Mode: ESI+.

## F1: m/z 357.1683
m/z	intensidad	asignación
103.0522	6	C8H7+
105.0689	13	C8H9+
118.0397	22
124.0500	12
131.0470	5	C9H7O+
133.0617	50
134.0696	9
135.0774	12
147.0427	6	C9H7O2+
150.0659	27
151.0721	10
161.0568	9	C10H9O2+ (loss of C11H16O3)
163.0731	5	C10H11O2+ (loss of C11H14O3)
164.0808	8
165.0893	50	C10H13O2+ (loss of C11H12O3)
166.0911	4
193.0835	100	C11H13O3+ (*Oc1c(OC)cc(CC=C)cc1OC)
194.0877	12
Call: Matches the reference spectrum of 4-[2-(2,6-dimethoxy-4-prop-2-enylphenoxy)-1-hydroxypropyl]-2-methoxyphenol. Formula C21H26O6, ion [M+H-H2O]+, structure C=CCc1cc(OC)c(OC(C)C(O)c2ccc(O)c(OC)c2)c(OC)c1. Belongs to Lignans, neolignans and related compounds. Elutes at 7.0 min.

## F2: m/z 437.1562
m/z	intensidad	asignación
105.0684	3
118.0392	4
124.0493	3
133.0627	12	C9H9O+
134.0681	2
135.0775	2
147.0410	1
150.0653	7
151.0714	2
161.0570	4	C10H9O2+
162.0639	1
165.0886	18	C10H13O2+
166.0916	2
193.0838	100	C11H13O3+
194.0871	13
195.0895	1
216.0720	2
377.1344	5
Call: Ion formula C23H26NaO7+; adduct and structure open. Likely class: Benzene and substituted derivatives. Elutes at 7.2 min.

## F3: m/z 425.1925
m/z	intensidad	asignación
163.0733	1
176.0424	3
178.0967	1
201.0498	10	C10H10NaO3+
202.0550	1
203.0646	1
216.0732	100
217.0773	11
218.0793	2
234.0842	2
425.1924	21	C23H30NaO6+ (precursor)
Call: Likely formula C23H30O6 ([M+Na]+, ion C23H30NaO6+). Likely class: Benzene and substituted derivatives. Elutes at 7.0 min.
Structure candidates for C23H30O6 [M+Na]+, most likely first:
  0.48 C=CCc1cc(OC)c(OC(C)Cc2cc(OC)c(OC)c(OC)c2)c(OC)c1
  0.09 C=CCc1cc(OC)c(OC(C)C(OCC)c2ccc(O)c(OC)c2)c(OC)c1
  0.43 none of these

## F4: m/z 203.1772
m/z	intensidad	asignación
91.0531	33	C7H7+ (loss of C8H16)
95.0845	28	C7H11+ (loss of C8H12)
105.0687	77	C8H9+ (loss of C7H14)
107.0851	37	C8H11+ (loss of C7H12)
109.0990	22	C8H13+ (loss of C7H10)
117.0677	21	C9H9+ (loss of C6H14)
119.0834	49	C9H11+ (loss of C6H12)
121.0989	14	C9H13+ (loss of C6H10)
129.0677	24
130.0744	37
131.0833	23	C10H11+ (loss of C5H12)
133.0983	32	C10H13+ (loss of C5H10)
145.0991	100	C11H13+ (loss of C4H10)
146.1033	22
147.1145	40	C11H15+ (loss of C4H8)
159.1135	18
161.1314	14	C12H17+ (loss of C3H6)
203.1769	18	C15H23+ (precursor)
Call: Ion formula C15H23+; adduct and structure open. Elutes at 6.8 min.

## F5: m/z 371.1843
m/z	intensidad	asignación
105.0680	10	C8H9+
118.0398	16
121.0623	4	C8H9O+
124.0494	10
131.0470	4	C9H7O+
133.0623	38	C9H9O+
134.0683	12
135.0782	10	C9H11O+
146.0704	5
150.0654	19
151.0718	9
161.0571	10	C10H9O2+
162.0632	6
163.0726	10	C10H11O2+
165.0888	41	C10H13O2+
178.0970	18
193.0835	100	C11H13O3+ (loss of C11H14O2)
194.0881	9
Call: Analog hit: 2-(4-Allyl-2,6-dimethoxyphenoxy)-1-(3,4,5-trimethoxyphenyl)-1-propanol | C=CCc1cc(OC)c(OC(C)C(O)c2cc(OC)c(OC)c(OC)c2)c(OC)c1 | [M+H-H2O]+ | delta -30.0106 | -CH2O. Ion formula C22H27O5+. Elutes at 7.0 min.

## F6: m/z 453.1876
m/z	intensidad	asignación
105.0684	4	C8H9+
118.0395	5
124.0493	4
133.0625	13	C9H9O+
134.0674	2
135.0783	3	C9H11O+
137.0571	2
150.0650	7
151.0724	3
161.0571	4	C10H9O2+
163.0730	2	C10H11O2+
165.0887	19	C10H13O2+
166.0918	2
178.0963	5
193.0837	100	C11H13O3+ (*Oc1c(OC)cc(CC=C)cc1OC)
194.0871	12
195.0889	1
393.1656	4
Call: Neutral formula C24H30O7 ([M+Na]+); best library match 2-(4-Allyl-2,6-dimethoxyphenoxy)-1-(3,4-dimethoxyphenyl)propyl acetate, SMILES C=CCc1cc(OC)c(OC(C)C(OC(C)=O)c2ccc(OC)c(OC)c2)c(OC)c1. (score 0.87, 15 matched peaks). Elutes at 6.9 min.

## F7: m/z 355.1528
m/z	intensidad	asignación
103.0527	10	C8H7+
105.0680	13	C8H9+
118.0394	20
122.0703	5
124.0498	11
131.0484	6	C9H7O+
133.0626	41	C9H9O+
134.0695	6
135.0775	11	C9H11O+
147.0416	7	C9H7O2+
149.0575	5	C9H9O2+
150.0655	23
151.0716	8
161.0573	12	C10H9O2+ (loss of C11H14O3)
162.0644	4
165.0890	47	C10H13O2+ (loss of C11H10O3)
193.0836	100	C11H13O3+ (loss of C10H10O2)
194.0868	9
Call: Ion formula C21H23O5+; adduct and structure open. Elutes at 7.0 min.
Structure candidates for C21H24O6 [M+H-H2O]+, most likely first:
  0.39 C=CCc1cc(OC)c(OC(C)C(O)c2ccc3c(c2)OCO3)c(OC)c1
  0.61 none of these

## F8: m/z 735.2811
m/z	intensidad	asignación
137.0576	2	C8H9O2+
397.1617	2
583.1536	1
597.1743	2	C26H28F3N4O9+ (loss of C9H14O)
598.1810	1
609.1743	1
659.1866	1
674.2104	1
687.2250	2	C33H34F3N4O9+ (loss of C2H8O)
701.2325	2	C34H36F3N4O9+ (loss of CH6O)
702.2440	4
703.2446	1
717.2710	39	C35H40F3N4O9+ (loss of H2O)
718.2730	19
719.2757	4
720.2608	3
733.2528	1
735.2812	100	C35H42F3N4O10+ (precursor)
Call: Formula C35H41F3N4O10 ([M+H]+), rings plus double bonds: 16. No structure assigned. Elutes at 6.2 min.

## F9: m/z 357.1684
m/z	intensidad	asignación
103.0512	6
105.0678	11	C8H9+
118.0396	20
124.0501	11
131.0448	7
133.0624	41	C9H9O+
134.0695	13
135.0419	7	C8H7O2+
135.0761	9
137.0556	5
150.0645	22
151.0710	11
161.0551	8
164.0795	6
165.0884	45	C10H13O2+ (loss of C11H12O3)
178.0599	5
193.0839	100	C11H13O3+ (*Oc1c(OC)cc(CC=C)cc1OC)
194.0883	9
Call: 4-[2-(2,6-dimethoxy-4-prop-2-enylphenoxy)-1-hydroxypropyl]-2-methoxyphenol, C21H26O6, [M+H-H2O]+, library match (level 2). SMILES C=CCc1cc(OC)c(OC(C)C(O)c2ccc(O)c(OC)c2)c(OC)c1. Elutes at 6.2 min.

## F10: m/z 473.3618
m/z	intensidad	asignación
121.0991	4	C9H13+
123.0425	5	C7H7O2+
137.0576	10	C8H9O2+
147.0772	4
147.1140	8	C11H15+
149.1312	8	C11H17+
173.1267	4
217.1569	25	C15H21O+
218.1579	5
231.1690	11
233.1887	4	C16H25O+
306.2719	5
411.1738	4
419.3272	27	C30H43O+ (loss of 3 H2O)
420.3345	8
437.3403	100	C30H45O2+ (loss of 2 H2O)
438.3437	31
439.3486	8
Call: Ion formula C30H49O4+; adduct and structure open. Elutes at 6.5 min.

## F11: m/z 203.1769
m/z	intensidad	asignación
79.0537	19	C6H7+ (loss of C9H16)
81.0686	31	C6H9+ (loss of C9H14)
91.0531	37	C7H7+ (loss of C8H16)
95.0846	41	C7H11+ (loss of C8H12)
105.0688	100	C8H9+ (loss of C7H14)
107.0840	25	C8H11+ (loss of C7H12)
109.0994	31	C8H13+ (loss of C7H10)
117.0672	22	C9H9+ (loss of C6H14)
119.0837	76	C9H11+ (loss of C6H12)
121.0995	16	C9H13+ (loss of C6H10)
130.0755	38
131.0823	22
133.1001	32	C10H13+ (loss of C5H10)
143.0827	16
145.0980	90
147.1131	67
159.1143	20	C12H15+ (loss of C3H8)
203.1765	21	C15H23+ (precursor)
Call: Ion formula C15H23+; adduct and structure open. Elutes at 6.8 min.

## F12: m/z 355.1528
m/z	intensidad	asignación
103.0532	8	C8H7+
105.0686	13	C8H9+
118.0391	22
124.0500	15
131.0463	6	C9H7O+
133.0625	44	C9H9O+
134.0687	10
135.0415	4	C8H7O2+
135.0776	11	C9H11O+
137.0570	5	C8H9O2+
147.0412	6	C9H7O2+
150.0648	28
151.0734	8	C9H11O2+
161.0577	14	C10H9O2+ (loss of C11H14O3)
162.0627	4
165.0882	44	C10H13O2+ (loss of C11H10O3)
193.0837	100	C11H13O3+ (loss of C10H10O2)
194.0870	8
Call: Ion formula C21H23O5+; adduct and structure open. Elutes at 7.2 min.
Structure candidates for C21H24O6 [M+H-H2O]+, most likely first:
  0.39 C=CCc1cc(OC)c(OC(C)C(O)c2ccc3c(c2)OCO3)c(OC)c1
  0.61 none of these

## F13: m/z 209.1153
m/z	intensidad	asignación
91.0529	27	C7H7+ (loss of C5H10O3)
103.0526	19	C8H7+ (loss of C4H10O3)
105.0673	17	C8H9+ (loss of C4H8O3)
107.0479	16	C7H7O+ (loss of C5H10O2)
119.0469	35	C8H7O+ (loss of C4H10O2)
124.0528	15
125.0571	25	C7H9O2+ (loss of C5H8O)
131.0467	26	C9H7O+ (loss of C3H10O2)
133.0632	21	C9H9O+ (loss of C3H8O2)
135.0768	13
137.0586	15	C8H9O2+ (loss of C4H8O)
147.0418	32	C9H7O2+ (loss of C3H10O)
151.0715	46
153.0519	100	C8H9O3+ (loss of C4H8)
163.0714	30
168.0755	35
179.0683	42	C10H11O3+ (loss of C2H6)
194.0904	33
Call: Likely formula C12H16O3 ([M+H]+, ion C12H17O3+). Likely class: Phenol ethers. Elutes at 6.0 min.
Structure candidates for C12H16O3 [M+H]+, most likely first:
  0.55 Elemicin, C=CCc1cc(OC)c(OC)c(OC)c1
  0.20 gamma-Asarone, C=CCc1cc(OC)c(OC)cc1OC
  0.25 none of these

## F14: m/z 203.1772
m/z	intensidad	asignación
79.0547	18	C6H7+ (loss of C9H16)
81.0688	51	C6H9+ (loss of C9H14)
91.0531	49	C7H7+ (loss of C8H16)
93.0681	67	C7H9+ (loss of C8H14)
95.0841	46	C7H11+ (loss of C8H12)
105.0677	97	C8H9+ (loss of C7H14)
107.0840	100	C8H11+ (loss of C7H12)
109.0992	46	C8H13+ (loss of C7H10)
119.0835	71	C9H11+ (loss of C6H12)
121.1006	34	C9H13+ (loss of C6H10)
123.0432	24
123.1142	92	C9H15+ (loss of C6H8)
133.0995	40	C10H13+ (loss of C5H10)
135.1147	67	C10H15+ (loss of C5H8)
145.1003	17	C11H13+ (loss of C4H10)
147.1147	65	C11H15+ (loss of C4H8)
149.1286	31
203.1752	22	C15H23+ (precursor)
Call: Ion formula C15H23+; adduct and structure open. Elutes at 5.7 min.

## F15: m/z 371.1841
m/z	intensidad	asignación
137.0575	7	C8H9O2+
161.0573	13	C10H9O2+
162.0651	100
163.0708	14
165.0892	8	C10H13O2+
171.0773	6	C12H11O+
175.0727	15	C11H11O2+ (loss of C11H16O3)
175.1102	6	C12H15O+ (loss of C10H12O4)
176.0801	7
177.0870	7
181.0836	7	C10H13O3+ (loss of C12H14O2)
188.0814	15
192.0765	8
193.0835	68	C11H13O3+ (loss of C11H14O2)
203.1046	48	C13H15O2+ (loss of C9H12O3)
208.1071	44
315.1200	8	C18H19O5+ (loss of C4H8)
330.1447	7
Call: Likely formula C22H26O5 ([M+H]+, ion C22H27O5+). Elutes at 6.4 min.
Structure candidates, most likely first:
  0.07 C=CCc1ccc(OC(C)C(O)c2cc(OC)c(OC)c(OC)c2)c(OC)c1 as [M+H-H2O]+
  0.06 C=CCc1cc(OC)c2c(c1)C(C)C(c1cc(OC)c(OC)c(OC)c1)O2 as [M+H]+ (in silico)
  0.05 C=CCc1cc2c(cc1OC)OC(c1cc(OC)c(OC)c(OC)c1)C2C as [M+H]+ (in silico)
  0.82 none of these

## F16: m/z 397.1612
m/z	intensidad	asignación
176.0416	3
201.0506	13
203.0647	2	C10H12NaO3+ (loss of C11H14O3)
213.0835	1
216.0736	100
217.0771	17
234.0843	2
397.1611	38	C21H26NaO6+ (precursor)
Call: [M+Na]+ of 4-[2-(2,6-dimethoxy-4-prop-2-enylphenoxy)-1-hydroxypropyl]-2-methoxyphenol (C21H26O6); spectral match. C=CCc1cc(OC)c(OC(C)C(O)c2ccc(O)c(OC)c2)c(OC)c1. Compound class: Lignans, neolignans and related compounds. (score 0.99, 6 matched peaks). Elutes at 6.2 min.

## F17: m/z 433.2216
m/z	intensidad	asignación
154.0600	15
166.0603	12
169.0837	35	C9H13O3+ (*c1cc(OC)c(OC)c(OC)c1)
173.0944	7	C12H13O+
178.0973	8
181.0838	100	C10H13O3+
182.0882	11
193.0839	13	C11H13O3+
194.0920	12
195.0628	26	C10H11O4+
195.0988	25	C11H15O3+
197.0785	14	C10H13O4+
209.1152	28	C12H17O3+
216.1125	59
217.1172	13
232.1071	15
247.1308	32	C15H19O3+ (loss of C9H14O4)
265.1419	16	C15H21O4+ (*C1OC(c2cc(OC)c(OC)c(OC)c2)C(C)C1C)
Call: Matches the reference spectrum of 3,4-dimethyl-2,5-bis(3,4,5-trimethoxyphenyl)oxolane. Formula C24H32O7, ion [M+H]+, structure COc1cc(C2OC(c3cc(OC)c(OC)c(OC)c3)C(C)C2C)cc(OC)c1OC. Elutes at 6.7 min.

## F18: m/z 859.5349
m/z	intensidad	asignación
265.0084	3
265.2530	2
283.0174	100
284.0211	7
285.0209	3
575.5096	1
577.5170	19	C37H69O4+
578.5227	12
579.5242	3
599.5010	4	C39H67O4+
600.4995	3
603.5370	5
604.5443	2
806.5594	2
855.7458	7
856.7512	10
857.7466	3
859.5345	37
Call: Likely formula C43H81O13P ([M+Na]+, ion C43H81NaO13P+). Likely class: Glycerophospholipids. Elutes at 9.8 min.

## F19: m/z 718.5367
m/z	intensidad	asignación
239.2357	12	C16H31O+
265.2490	7	C18H33O+
282.2723	4
306.2708	4
308.2971	10
313.2776	7
339.2900	4
365.1019	5
575.4976	5	C37H67O4+ (loss of C2H10NO4P)
577.5190	100
578.5238	45
579.5230	7
Call: Lipid: PE 34:1 (C39H76NO8P, [M+H]+). Elutes at 8.9 min.

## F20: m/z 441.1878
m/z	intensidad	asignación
133.0629	2
165.0883	4
176.0425	4
193.0838	13
194.0871	3
201.0503	12	C10H10NaO3+
202.0530	2
203.0654	2	C10H12NaO3+
205.0456	1
208.1080	2
213.0857	2	C12H14NaO2+
216.0736	100
217.0776	15
234.0837	2
250.0132	2
254.0439	5
272.0550	7
441.1875	40	C23H30NaO7+ (precursor)
Call: C23H30O7, [M+Na]+: 2-(4-Allyl-2,6-dimethoxyphenoxy)-1-(3,4,5-trimethoxyphenyl)-1-propanol or an isomer (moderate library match). C=CCc1cc(OC)c(OC(C)C(O)c2cc(OC)c(OC)c(OC)c2)c(OC)c1. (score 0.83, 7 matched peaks). Elutes at 6.7 min.

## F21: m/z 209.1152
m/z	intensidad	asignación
91.0529	12	C7H7+ (loss of C5H10O3)
93.0324	8	C6H5O+ (loss of C6H12O2)
103.0528	10	C8H7+ (loss of C4H10O3)
105.0680	5	C8H9+ (loss of C4H8O3)
110.0342	17
119.0473	22	C8H7O+ (loss of C4H10O2)
125.0573	36	C7H9O2+ (loss of C5H8O)
131.0473	17	C9H7O+ (loss of C3H10O2)
133.0624	12	C9H9O+ (loss of C3H8O2)
147.0417	16	C9H7O2+ (loss of C3H10O)
151.0729	25	C9H11O2+ (loss of C3H6O)
153.0522	100	C8H9O3+ (loss of C4H8)
154.0554	7
161.0578	5	C10H9O2+ (loss of C2H8O)
163.0728	8	C10H11O2+ (loss of C2H6O)
168.0756	32
179.0681	20	C10H11O3+ (loss of C2H6)
194.0910	12
Call: Likely formula C12H16O3 ([M+H]+, ion C12H17O3+). Likely class: Phenol ethers. Elutes at 5.8 min.
Structure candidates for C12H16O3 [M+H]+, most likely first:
  0.55 Elemicin, C=CCc1cc(OC)c(OC)c(OC)c1
  0.20 gamma-Asarone, C=CCc1cc(OC)c(OC)cc1OC
  0.25 none of these

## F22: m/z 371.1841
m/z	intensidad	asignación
105.0683	10	C8H9+
118.0394	17
124.0496	9
133.0625	36	C9H9O+
134.0686	6
135.0781	9	C9H11O+
137.0567	4	C8H9O2+
146.0701	4
150.0651	22
151.0720	7
161.0573	10	C10H9O2+
162.0650	4
163.0729	8	C10H11O2+
165.0889	40	C10H13O2+
166.0922	4
178.0966	18
193.0838	100	C11H13O3+ (loss of C11H14O2)
194.0876	10
Call: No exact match. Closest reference: 2-(4-Allyl-2,6-dimethoxyphenoxy)-1-(3,4,5-trimethoxyphenyl)-1-propanol, C=CCc1cc(OC)c(OC(C)C(O)c2cc(OC)c(OC)c(OC)c2)c(OC)c1 ([M+H-H2O]+ 401.1959), shifted by -30.0106 (-CH2O). Ion formula C22H27O5+. Elutes at 6.9 min.

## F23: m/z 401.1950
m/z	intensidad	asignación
105.0681	8	C8H9+
118.0394	12
124.0495	6
133.0627	26	C9H9O+
134.0684	5
135.0781	6	C9H11O+
137.0573	3	C8H9O2+
150.0655	14
151.0718	5
161.0576	9	C10H9O2+
165.0889	29	C10H13O2+
166.0922	3
176.0807	3
177.0527	2	C10H9O3+
192.0759	6
193.0838	100	C11H13O3+ (*Oc1c(OC)cc(CC=C)cc1OC)
194.0872	10
208.1073	19
Call: 2-(4-Allyl-2,6-dimethoxyphenoxy)-1-(3,4,5-trimethoxyphenyl)-1-propanol, C23H30O7, [M+H-H2O]+, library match (level 2). SMILES C=CCc1cc(OC)c(OC(C)C(O)c2cc(OC)c(OC)c(OC)c2)c(OC)c1. Elutes at 6.6 min.

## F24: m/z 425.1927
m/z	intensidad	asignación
176.0417	4
201.0496	10	C10H10NaO3+
202.0536	1
203.0668	1
216.0736	100
217.0777	15
218.0801	1
234.0842	2
425.1925	30	C23H30NaO6+ (precursor)
Call: Likely formula C23H30O6 ([M+Na]+, ion C23H30NaO6+). Elutes at 7.0 min.
Structure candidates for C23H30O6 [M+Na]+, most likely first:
  0.48 C=CCc1cc(OC)c(OC(C)Cc2cc(OC)c(OC)c(OC)c2)c(OC)c1
  0.09 C=CCc1cc(OC)c(OC(C)C(OCC)c2ccc(O)c(OC)c2)c(OC)c1
  0.43 none of these

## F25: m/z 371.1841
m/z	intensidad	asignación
103.0536	6	C8H7+
105.0696	7	C8H9+
133.0622	9	C9H9O+
146.0705	8
161.0576	17	C10H9O2+
161.0942	12	C11H13O+
162.0657	100
163.0693	18
165.0879	7	C10H13O2+
171.0802	7
175.0726	15	C11H11O2+ (loss of C11H16O3)
176.0826	8
188.0825	17
192.0759	12
193.0841	59	C11H13O3+ (loss of C11H14O2)
203.1040	36	C13H15O2+ (loss of C9H12O3)
208.1073	40
209.1125	8
Call: Likely formula C22H26O5 ([M+H]+, ion C22H27O5+). Elutes at 6.5 min.
Structure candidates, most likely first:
  0.07 C=CCc1ccc(OC(C)C(O)c2cc(OC)c(OC)c(OC)c2)c(OC)c1 as [M+H-H2O]+
  0.06 C=CCc1cc(OC)c2c(c1)C(C)C(c1cc(OC)c(OC)c(OC)c1)O2 as [M+H]+ (in silico)
  0.05 C=CCc1cc2c(cc1OC)OC(c1cc(OC)c(OC)c(OC)c1)C2C as [M+H]+ (in silico)
  0.82 none of these

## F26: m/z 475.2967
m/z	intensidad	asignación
147.1149	4	C11H15+
149.0611	1
203.1743	1
251.0442	100
252.0474	13
253.0510	1
269.0574	3
269.1129	2
307.1077	94	C16H20O4P+ (loss of C12H24)
308.1108	20
309.1110	3
325.1165	2
363.1708	64	C20H28O4P+ (loss of C8H16)
364.1745	17
365.1851	2
419.2334	7	C24H36O4P+ (loss of C4H8)
420.2398	3
Call: Likely formula C28H43O4P ([M+H]+, ion C28H44O4P+). Likely class: Organic phosphoric acids and derivatives. Elutes at 8.2 min.
Structure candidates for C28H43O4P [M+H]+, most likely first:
  0.30 bis(2,4-ditert-butylphenyl) hydrogen phosphate, CC(C)(C)c1ccc(OP(=O)(O)Oc2ccc(C(C)(C)C)cc2C(C)(C)C)c(C(C)(C)C)c1
  0.07 bis(2,6-ditert-butylphenyl) hydrogen phosphate, CC(C)(C)c1cccc(C(C)(C)C)c1OP(=O)(O)Oc1c(C(C)(C)C)cccc1C(C)(C)C
  0.04 CC(C)(C)CC(C)(C)c1ccc(OP(=O)(O)Oc2ccc(C(C)(C)CC(C)(C)C)cc2)cc1
  0.03 bis(3,5-ditert-butylphenyl) hydrogen phosphate, CC(C)(C)c1cc(OP(=O)(O)Oc2cc(C(C)(C)C)cc(C(C)(C)C)c2)cc(C(C)(C)C)c1
  0.56 none of these

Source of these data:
Source given for the study: food metagenome
Mass spectrometer: maXis
Setting: liquid
Food category: beverage_alcoholic
Material: beverage
Extract: ethanol-water (9:1)
Method: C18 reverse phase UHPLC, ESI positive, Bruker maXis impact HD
Study: GFOP - Food - Beverage - Data set 1
Keywords: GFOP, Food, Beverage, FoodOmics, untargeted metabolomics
